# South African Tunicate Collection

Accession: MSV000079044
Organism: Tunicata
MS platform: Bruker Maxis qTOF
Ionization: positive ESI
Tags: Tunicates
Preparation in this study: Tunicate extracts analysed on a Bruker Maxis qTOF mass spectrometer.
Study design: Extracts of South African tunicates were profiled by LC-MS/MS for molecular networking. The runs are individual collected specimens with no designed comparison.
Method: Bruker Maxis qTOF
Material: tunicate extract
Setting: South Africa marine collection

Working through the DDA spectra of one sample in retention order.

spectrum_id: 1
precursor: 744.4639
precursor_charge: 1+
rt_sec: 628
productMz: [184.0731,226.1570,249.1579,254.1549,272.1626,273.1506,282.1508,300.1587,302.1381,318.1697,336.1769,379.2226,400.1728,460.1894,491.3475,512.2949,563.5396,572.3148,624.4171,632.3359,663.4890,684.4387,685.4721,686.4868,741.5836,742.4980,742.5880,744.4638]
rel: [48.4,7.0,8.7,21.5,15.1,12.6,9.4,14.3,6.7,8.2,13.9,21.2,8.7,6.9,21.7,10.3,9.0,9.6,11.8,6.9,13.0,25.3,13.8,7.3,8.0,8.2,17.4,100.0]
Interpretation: PC 34:9, C42H66NO8P, [M+H]+; phosphatidylcholine by its class-specific fragments. Only the total of carbons and double bonds is known.

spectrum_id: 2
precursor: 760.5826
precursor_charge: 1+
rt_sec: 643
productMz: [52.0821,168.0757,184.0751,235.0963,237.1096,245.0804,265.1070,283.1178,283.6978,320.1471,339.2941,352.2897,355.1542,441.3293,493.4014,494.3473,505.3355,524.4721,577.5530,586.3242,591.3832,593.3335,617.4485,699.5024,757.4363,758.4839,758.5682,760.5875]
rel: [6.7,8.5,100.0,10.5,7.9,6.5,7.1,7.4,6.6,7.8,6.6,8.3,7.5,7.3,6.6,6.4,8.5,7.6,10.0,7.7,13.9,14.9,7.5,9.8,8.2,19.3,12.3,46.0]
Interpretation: Level 3: PC 34:1 | C42H82NO8P | [M+H]+.

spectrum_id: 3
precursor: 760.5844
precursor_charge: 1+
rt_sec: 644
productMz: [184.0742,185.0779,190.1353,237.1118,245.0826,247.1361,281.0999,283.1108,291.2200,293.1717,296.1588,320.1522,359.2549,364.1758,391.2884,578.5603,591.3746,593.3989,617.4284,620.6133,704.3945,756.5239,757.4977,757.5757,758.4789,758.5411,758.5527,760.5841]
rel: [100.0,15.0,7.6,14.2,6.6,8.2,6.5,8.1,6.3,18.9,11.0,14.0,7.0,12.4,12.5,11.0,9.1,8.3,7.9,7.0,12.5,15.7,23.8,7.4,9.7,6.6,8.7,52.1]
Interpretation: Peaks explained: 320.1522 C17H22NO5+, 237.1118 C13H17O4+, 184.0742 C5H15NO4P+. Level 3: PC 34:1 | C42H82NO8P | [M+H]+.

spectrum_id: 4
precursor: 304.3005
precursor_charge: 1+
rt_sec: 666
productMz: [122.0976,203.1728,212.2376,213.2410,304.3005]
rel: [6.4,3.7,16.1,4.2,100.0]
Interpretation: The ion is C21H38N+.

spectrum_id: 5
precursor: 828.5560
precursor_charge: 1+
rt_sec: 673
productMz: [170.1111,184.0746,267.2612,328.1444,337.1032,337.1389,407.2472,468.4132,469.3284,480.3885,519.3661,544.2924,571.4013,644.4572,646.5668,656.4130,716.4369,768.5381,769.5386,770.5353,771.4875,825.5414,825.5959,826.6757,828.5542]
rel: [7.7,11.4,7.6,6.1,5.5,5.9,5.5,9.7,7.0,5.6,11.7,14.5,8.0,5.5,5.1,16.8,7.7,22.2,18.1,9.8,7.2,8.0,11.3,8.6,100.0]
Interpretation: Level 3: PC 40:9 | C48H78NO8P | [M+H]+. Only the total of carbons and double bonds is known.

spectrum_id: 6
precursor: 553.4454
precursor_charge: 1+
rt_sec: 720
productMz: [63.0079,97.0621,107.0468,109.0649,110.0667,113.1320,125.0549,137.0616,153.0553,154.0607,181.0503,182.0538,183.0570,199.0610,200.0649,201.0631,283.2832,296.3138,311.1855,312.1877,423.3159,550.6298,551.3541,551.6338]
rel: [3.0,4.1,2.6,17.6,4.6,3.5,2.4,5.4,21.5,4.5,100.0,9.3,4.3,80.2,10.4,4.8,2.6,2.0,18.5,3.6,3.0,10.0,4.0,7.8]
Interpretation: C33H61O6+; most likely C33H60O6 as [M+H]+. No structure assigned.
Chance of each structure for C33H60O6 [M+H]+: tris(2-ethylhexyl) cyclohexane-1,2,4-tricarboxylate, CCCCC(CC)COC(=O)C1CCC(C(=O)OCC(CC)CCCC)C(C(=O)OCC(CC)CCCC)C1, p=0.18; tris(2-ethylhexyl) cyclohexane-1,2,3-tricarboxylate, CCCCC(CC)COC(=O)C1CCCC(C(=O)OCC(CC)CCCC)C1C(=O)OCC(CC)CCCC, p=0.13; trioctyl cyclohexane-1,3,5-tricarboxylate, CCCCCCCCOC(=O)C1CC(C(=O)OCCCCCCCC)CC(C(=O)OCCCCCCCC)C1, p=0.06; tris(2-ethylhexyl) cyclohexane-1,3,5-tricarboxylate, CCCCC(CC)COC(=O)C1CC(C(=O)OCC(CC)CCCC)CC(C(=O)OCC(CC)CCCC)C1, p=0.04; tris(6-methylheptyl) cyclohexane-1,3,5-tricarboxylate, CC(C)CCCCCOC(=O)C1CC(C(=O)OCCCCCC(C)C)CC(C(=O)OCCCCCC(C)C)C1, p=0.03; none of these, p=0.56

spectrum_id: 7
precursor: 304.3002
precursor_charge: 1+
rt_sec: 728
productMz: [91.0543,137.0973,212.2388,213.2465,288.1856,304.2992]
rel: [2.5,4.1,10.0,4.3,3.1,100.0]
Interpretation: The ion is C21H38N+. Likely class: Benzene and substituted derivatives.

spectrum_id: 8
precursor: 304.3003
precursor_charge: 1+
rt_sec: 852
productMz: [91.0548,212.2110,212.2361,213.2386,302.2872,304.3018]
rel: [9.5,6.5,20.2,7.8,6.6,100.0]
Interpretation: The ion is C21H38N+. Likely class: Benzene and substituted derivatives.
